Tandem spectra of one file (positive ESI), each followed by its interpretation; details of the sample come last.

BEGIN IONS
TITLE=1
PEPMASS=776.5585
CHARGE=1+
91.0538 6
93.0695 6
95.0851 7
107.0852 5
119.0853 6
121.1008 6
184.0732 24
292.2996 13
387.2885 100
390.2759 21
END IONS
Tentative: PE O-40:7 (C45H78NO7P, [M+H]+). tR 56.2 min.

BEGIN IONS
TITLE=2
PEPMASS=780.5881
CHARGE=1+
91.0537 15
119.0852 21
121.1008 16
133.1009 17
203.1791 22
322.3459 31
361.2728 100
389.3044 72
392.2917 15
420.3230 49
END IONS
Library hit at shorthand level: PE O-40:5 | C45H82NO7P | [M+H]+. tR 62.0 min.

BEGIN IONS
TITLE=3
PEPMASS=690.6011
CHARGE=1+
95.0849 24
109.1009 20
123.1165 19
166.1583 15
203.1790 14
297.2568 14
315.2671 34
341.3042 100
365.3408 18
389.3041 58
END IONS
Assigned ions: 389.3041 C25H41O3+, 341.3042 C21H41O3+. diacylglycerol; DG 18:0_22:4; C43H76O5; [M+NH4]+. Double-bond positions are not determined. tR 64.2 min.

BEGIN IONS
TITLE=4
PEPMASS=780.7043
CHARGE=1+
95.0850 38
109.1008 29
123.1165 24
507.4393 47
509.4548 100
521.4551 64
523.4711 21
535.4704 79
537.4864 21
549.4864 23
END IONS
Level 3: TG 45:1 | C48H90O6 | [M+NH4]+. tR 70.0 min.

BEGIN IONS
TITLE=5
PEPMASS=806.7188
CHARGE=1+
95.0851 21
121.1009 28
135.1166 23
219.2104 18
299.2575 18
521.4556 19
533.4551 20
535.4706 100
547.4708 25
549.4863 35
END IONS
[M+NH4]+ of TG 47:2, C50H92O6 (rule-based lipid annotation). tR 70.3 min.

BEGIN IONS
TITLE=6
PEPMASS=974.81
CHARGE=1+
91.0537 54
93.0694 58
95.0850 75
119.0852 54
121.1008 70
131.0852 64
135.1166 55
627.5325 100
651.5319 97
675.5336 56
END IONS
Main product ions: 651.5319 C43H71O4+, 627.5325 C41H71O4+, 95.0850 C7H11+. triacylglycerol; TG 60:9; C63H104O6; [M+NH4]+. tR 70.8 min.

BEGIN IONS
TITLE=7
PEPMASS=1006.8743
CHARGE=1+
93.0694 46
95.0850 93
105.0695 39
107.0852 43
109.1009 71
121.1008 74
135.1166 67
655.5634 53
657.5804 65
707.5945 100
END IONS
Level 3: TG 62:7 | C65H112O6 | [M+NH4]+. tR 72.6 min.

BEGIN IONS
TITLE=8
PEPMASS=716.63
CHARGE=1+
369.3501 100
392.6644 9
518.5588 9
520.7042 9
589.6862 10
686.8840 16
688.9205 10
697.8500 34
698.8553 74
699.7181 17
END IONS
Lipid: CE 22:5 (C49H78O2, [M+NH4]+). The chain is known only by its carbons and double bonds. tR 73.1 min.

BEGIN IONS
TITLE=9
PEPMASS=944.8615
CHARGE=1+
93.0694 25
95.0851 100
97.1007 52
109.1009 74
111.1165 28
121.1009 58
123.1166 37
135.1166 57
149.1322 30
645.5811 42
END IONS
Tentative: TG 57:3 (C60H110O6, [M+NH4]+). tR 73.1 min.

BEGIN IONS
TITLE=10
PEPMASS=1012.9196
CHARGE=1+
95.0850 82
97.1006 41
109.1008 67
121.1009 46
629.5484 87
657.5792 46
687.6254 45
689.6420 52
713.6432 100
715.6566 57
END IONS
Lipid: TG 62:4 (C65H118O6, [M+NH4]+). tR 74.1 min.

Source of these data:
Organism or sample type: Homo sapiens
Mass spectrometer: LTQ Orbitrap Velos
Sample metadata: time: 36 h; treatment: icMERS-CoV infection; method: lipidomics, positive mode, HSS T3 column, LTQ Orbitrap Velos; material: primary human microvascular endothelial cells; extract: MPLEx chloroform phase (lipids)
Project: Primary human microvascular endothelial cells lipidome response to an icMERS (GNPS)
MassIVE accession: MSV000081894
